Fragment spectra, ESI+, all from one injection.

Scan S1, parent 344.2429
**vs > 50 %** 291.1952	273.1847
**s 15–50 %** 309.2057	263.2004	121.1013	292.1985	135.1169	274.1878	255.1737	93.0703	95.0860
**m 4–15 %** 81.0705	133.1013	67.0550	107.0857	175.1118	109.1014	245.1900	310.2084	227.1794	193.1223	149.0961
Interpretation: Ion C18H34NO5+, likely [M+NH4]+ of C18H30O5; structure open. (p = 0.99). RT 265 s.
Peak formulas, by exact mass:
m/z 67.0550 C5H7+
m/z 81.0705 C6H9+
m/z 93.0703 C7H9+
m/z 95.0860 C7H11+
m/z 107.0857 C8H11+
m/z 109.1014 C8H13+
m/z 121.1013 C9H13+
m/z 133.1013 C10H13+
m/z 135.1169 C10H15+
m/z 149.0961 C10H13O+
m/z 175.1118 C12H15O+
m/z 227.1794 C17H23+
m/z 245.1900 C17H25O+ (loss of CH9NO4)
m/z 263.2004 C17H27O2+ (loss of CH7NO3)
m/z 273.1847 C18H25O2+ (loss of H9NO3)
m/z 291.1952 C18H27O3+ (loss of 2 H2O + NH3)
m/z 309.2057 C18H29O4+ (loss of H2O + NH3)

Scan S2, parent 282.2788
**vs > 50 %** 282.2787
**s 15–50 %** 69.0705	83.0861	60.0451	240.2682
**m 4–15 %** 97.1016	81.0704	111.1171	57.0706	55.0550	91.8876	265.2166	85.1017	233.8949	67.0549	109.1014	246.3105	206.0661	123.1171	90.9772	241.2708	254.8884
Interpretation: Composition C18H36NO+; not identified further. (p = 1.00). RT 298 s.
Peak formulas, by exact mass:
m/z 55.0550 C4H7+
m/z 57.0706 C4H9+
m/z 60.0451 C2H6NO+
m/z 67.0549 C5H7+
m/z 69.0705 C5H9+
m/z 81.0704 C6H9+
m/z 83.0861 C6H11+
m/z 85.1017 C6H13+
m/z 97.1016 C7H13+
m/z 109.1014 C8H13+
m/z 111.1171 C8H15+
m/z 123.1171 C9H15+
m/z 240.2682 C16H34N+ (loss of C2H2O)
m/z 282.2787 C18H36NO+ (precursor)
Candidates, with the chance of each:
25% N-[(E)-hexadec-2-enyl]acetamide, CCCCCCCCCCCCCC=CCNC(C)=O as [M+H]+
8% N-[(2S,3R)-3-hydroxyhexadecan-2-yl]acetamide, CCCCCCCCCCCCCC(O)C(C)NC(C)=O as [M+H-H2O]+
67% other

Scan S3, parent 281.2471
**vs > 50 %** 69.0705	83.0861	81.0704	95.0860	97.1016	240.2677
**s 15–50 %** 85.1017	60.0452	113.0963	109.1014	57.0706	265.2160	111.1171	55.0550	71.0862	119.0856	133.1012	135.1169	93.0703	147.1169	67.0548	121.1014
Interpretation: Composition C18H33O2+; not identified further. (p = 1.00). RT 301 s.
Peak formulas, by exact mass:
m/z 55.0550 C4H7+
m/z 57.0706 C4H9+
m/z 67.0548 C5H7+
m/z 69.0705 C5H9+
m/z 71.0862 C5H11+
m/z 81.0704 C6H9+
m/z 83.0861 C6H11+
m/z 85.1017 C6H13+
m/z 93.0703 C7H9+
m/z 95.0860 C7H11+
m/z 97.1016 C7H13+
m/z 109.1014 C8H13+
m/z 111.1171 C8H15+
m/z 113.0963 C7H13O+
m/z 119.0856 C9H11+
m/z 121.1014 C9H13+
m/z 133.1012 C10H13+
m/z 135.1169 C10H15+
m/z 147.1169 C11H15+
m/z 265.2160 C17H29O2+ (loss of CH4)

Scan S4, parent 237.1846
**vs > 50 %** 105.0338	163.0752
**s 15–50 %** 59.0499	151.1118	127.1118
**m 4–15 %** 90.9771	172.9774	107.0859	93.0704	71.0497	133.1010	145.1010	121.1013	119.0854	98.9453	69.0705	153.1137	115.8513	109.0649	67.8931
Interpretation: Ion C15H25O2+, likely [M+H]+ of C15H24O2; structure open. (p = 0.93). RT 260 s.
Peak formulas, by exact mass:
m/z 59.0499 C3H7O+
m/z 69.0705 C5H9+
m/z 71.0497 C4H7O+
m/z 93.0704 C7H9+
m/z 105.0338 C7H5O+
m/z 107.0859 C8H11+
m/z 109.0649 C7H9O+
m/z 119.0854 C9H11+
m/z 121.1013 C9H13+
m/z 127.1118 C8H15O+
m/z 133.1010 C10H13+
m/z 151.1118 C10H15O+ (loss of C5H10O)

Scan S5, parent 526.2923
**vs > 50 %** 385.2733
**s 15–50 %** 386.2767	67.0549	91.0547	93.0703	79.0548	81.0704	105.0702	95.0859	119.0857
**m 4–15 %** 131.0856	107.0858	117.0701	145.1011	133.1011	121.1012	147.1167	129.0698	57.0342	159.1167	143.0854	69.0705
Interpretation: Level 3: LPE 22:6 | C27H44NO7P | [M+H]+. RT 302 s.
Peak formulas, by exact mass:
m/z 57.0342 C3H5O+
m/z 67.0549 C5H7+
m/z 69.0705 C5H9+
m/z 79.0548 C6H7+
m/z 81.0704 C6H9+
m/z 91.0547 C7H7+
m/z 93.0703 C7H9+
m/z 95.0859 C7H11+
m/z 105.0702 C8H9+
m/z 107.0858 C8H11+
m/z 117.0701 C9H9+
m/z 119.0857 C9H11+
m/z 121.1012 C9H13+
m/z 129.0698 C10H9+
m/z 131.0856 C10H11+
m/z 133.1011 C10H13+
m/z 143.0854 C11H11+
m/z 145.1011 C11H13+
m/z 147.1167 C11H15+
m/z 159.1167 C12H15+
m/z 385.2733 C25H37O3+

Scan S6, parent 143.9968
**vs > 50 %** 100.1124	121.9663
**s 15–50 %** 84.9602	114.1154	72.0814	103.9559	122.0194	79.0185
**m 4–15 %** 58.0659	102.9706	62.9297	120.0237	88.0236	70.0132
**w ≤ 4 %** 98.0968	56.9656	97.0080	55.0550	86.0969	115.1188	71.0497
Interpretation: No confident match or formula. RT 259 s.

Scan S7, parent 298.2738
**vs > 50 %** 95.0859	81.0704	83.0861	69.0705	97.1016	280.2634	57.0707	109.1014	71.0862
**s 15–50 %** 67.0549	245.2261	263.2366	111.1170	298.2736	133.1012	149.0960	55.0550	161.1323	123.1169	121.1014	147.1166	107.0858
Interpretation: Composition C18H36NO2+; not identified further. (p = 1.00). RT 275 s.
Peak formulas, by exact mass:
m/z 55.0550 C4H7+
m/z 57.0707 C4H9+
m/z 67.0549 C5H7+
m/z 69.0705 C5H9+
m/z 71.0862 C5H11+
m/z 81.0704 C6H9+
m/z 83.0861 C6H11+
m/z 95.0859 C7H11+
m/z 97.1016 C7H13+
m/z 107.0858 C8H11+
m/z 109.1014 C8H13+
m/z 111.1170 C8H15+
m/z 121.1014 C9H13+
m/z 123.1169 C9H15+
m/z 133.1012 C10H13+
m/z 147.1166 C11H15+
m/z 149.0960 C10H13O+
m/z 161.1323 C12H17+
m/z 245.2261 C18H29+ (loss of 2 H2O + NH3)
m/z 263.2366 C18H31O+ (loss of H2O + NH3)
m/z 280.2634 C18H34NO+ (loss of H2O)
m/z 298.2736 C18H36NO2+ (precursor)

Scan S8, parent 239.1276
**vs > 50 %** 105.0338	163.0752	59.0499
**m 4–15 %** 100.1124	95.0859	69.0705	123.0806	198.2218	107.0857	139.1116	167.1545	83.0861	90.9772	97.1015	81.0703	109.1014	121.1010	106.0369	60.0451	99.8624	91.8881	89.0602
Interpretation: Ion C13H19O4+, likely [M+H]+ of C13H18O4; structure open. (p = 0.91). RT 258 s.
Peak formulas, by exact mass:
m/z 59.0499 C3H7O+
m/z 69.0705 C5H9+
m/z 81.0703 C6H9+
m/z 83.0861 C6H11+
m/z 89.0602 C4H9O2+
m/z 95.0859 C7H11+
m/z 97.1015 C7H13+
m/z 105.0338 C7H5O+
m/z 107.0857 C8H11+
m/z 109.1014 C8H13+
m/z 121.1010 C9H13+
m/z 123.0806 C8H11O+
m/z 139.1116 C9H15O+
m/z 163.0752 C10H11O2+ (loss of C3H8O2)
Candidates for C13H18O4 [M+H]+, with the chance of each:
14% 2-[2-(2-methoxyethoxy)ethoxy]-1-phenylethanone, COCCOCCOCC(=O)c1ccccc1
9% 1-(2-hydroxypropoxy)propan-2-yl benzoate, CC(O)COCC(C)OC(=O)c1ccccc1
77% other

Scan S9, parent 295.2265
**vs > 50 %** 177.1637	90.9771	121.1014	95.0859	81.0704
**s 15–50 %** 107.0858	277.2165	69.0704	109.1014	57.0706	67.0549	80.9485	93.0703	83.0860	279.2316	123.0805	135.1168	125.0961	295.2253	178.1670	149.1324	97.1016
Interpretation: Composition C18H31O3+; not identified further. (p = 1.00). RT 268 s.
Peak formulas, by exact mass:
m/z 57.0706 C4H9+
m/z 67.0549 C5H7+
m/z 69.0704 C5H9+
m/z 81.0704 C6H9+
m/z 83.0860 C6H11+
m/z 93.0703 C7H9+
m/z 95.0859 C7H11+
m/z 97.1016 C7H13+
m/z 107.0858 C8H11+
m/z 109.1014 C8H13+
m/z 121.1014 C9H13+
m/z 123.0805 C8H11O+
m/z 125.0961 C8H13O+
m/z 135.1168 C10H15+
m/z 149.1324 C11H17+
m/z 177.1637 C13H21+
m/z 277.2165 C18H29O2+ (loss of H2O)
m/z 295.2253 C18H31O3+ (precursor)

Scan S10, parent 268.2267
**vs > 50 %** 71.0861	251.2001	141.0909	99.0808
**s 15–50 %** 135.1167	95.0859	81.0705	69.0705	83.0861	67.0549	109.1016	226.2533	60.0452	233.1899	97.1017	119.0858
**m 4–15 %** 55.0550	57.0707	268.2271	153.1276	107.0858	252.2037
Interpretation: Composition C16H30NO2+; not identified further. (p = 0.96). RT 282 s.
Peak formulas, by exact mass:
m/z 55.0550 C4H7+
m/z 57.0707 C4H9+
m/z 60.0452 C2H6NO+
m/z 67.0549 C5H7+
m/z 69.0705 C5H9+
m/z 71.0861 C5H11+
m/z 81.0705 C6H9+
m/z 83.0861 C6H11+
m/z 95.0859 C7H11+
m/z 97.1017 C7H13+
m/z 99.0808 C6H11O+
m/z 107.0858 C8H11+
m/z 109.1016 C8H13+
m/z 119.0858 C9H11+
m/z 135.1167 C10H15+
m/z 141.0909 C8H13O2+
m/z 153.1276 C10H17O+
m/z 233.1899 C16H25O+ (loss of H2O + NH3)
m/z 251.2001 C16H27O2+ (loss of NH3)
m/z 268.2271 C16H30NO2+ (precursor)

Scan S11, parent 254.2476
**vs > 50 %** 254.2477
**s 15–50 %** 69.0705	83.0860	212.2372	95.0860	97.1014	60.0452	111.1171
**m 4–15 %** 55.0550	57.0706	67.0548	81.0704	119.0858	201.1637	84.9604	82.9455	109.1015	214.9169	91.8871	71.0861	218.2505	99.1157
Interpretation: Composition C16H32NO+; not identified further. (p = 1.00). RT 269 s.
Peak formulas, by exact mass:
m/z 55.0550 C4H7+
m/z 57.0706 C4H9+
m/z 60.0452 C2H6NO+
m/z 67.0548 C5H7+
m/z 69.0705 C5H9+
m/z 71.0861 C5H11+
m/z 81.0704 C6H9+
m/z 83.0860 C6H11+
m/z 95.0860 C7H11+
m/z 97.1014 C7H13+
m/z 109.1015 C8H13+
m/z 111.1171 C8H15+
m/z 119.0858 C9H11+
m/z 212.2372 C14H30N+ (loss of C2H2O)
m/z 254.2477 C16H32NO+ (precursor)
Candidates, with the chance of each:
12% N-[(Z)-tetradec-9-enyl]acetamide, CCCCC=CCCCCCCCCNC(C)=O as [M+H]+
7% N-(3-hydroxytetradecan-2-yl)acetamide, CCCCCCCCCCCC(O)C(C)NC(C)=O as [M+H-H2O]+
81% other

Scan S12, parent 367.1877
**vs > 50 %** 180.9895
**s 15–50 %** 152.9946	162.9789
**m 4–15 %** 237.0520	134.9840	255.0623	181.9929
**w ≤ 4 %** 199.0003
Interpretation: Ion C16H32O7P+, likely [M+H]+ of C16H31O7P; structure open. (p = 0.94). RT 286 s.
Peak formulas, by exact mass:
m/z 134.9840 C3H4O4P+
m/z 152.9946 C3H6O5P+
m/z 162.9789 C4H4O5P+
m/z 180.9895 C4H6O6P+
m/z 237.0520 C8H14O6P+
m/z 255.0623 C8H16O7P+
Candidates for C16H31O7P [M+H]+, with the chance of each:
7% CCCCOC(=O)CC(C(=O)O)P(=O)(OCCCC)OCCCC (in silico)
5% CCCCOC(=O)CC(C(=O)OCCCC)P(=O)(OCC)OCC (in silico)
88% other

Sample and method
Organism or sample type: Homo sapiens
Mass spectrometer: Q Exactive
Study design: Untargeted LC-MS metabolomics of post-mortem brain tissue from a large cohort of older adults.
Material: brain tissue
Project: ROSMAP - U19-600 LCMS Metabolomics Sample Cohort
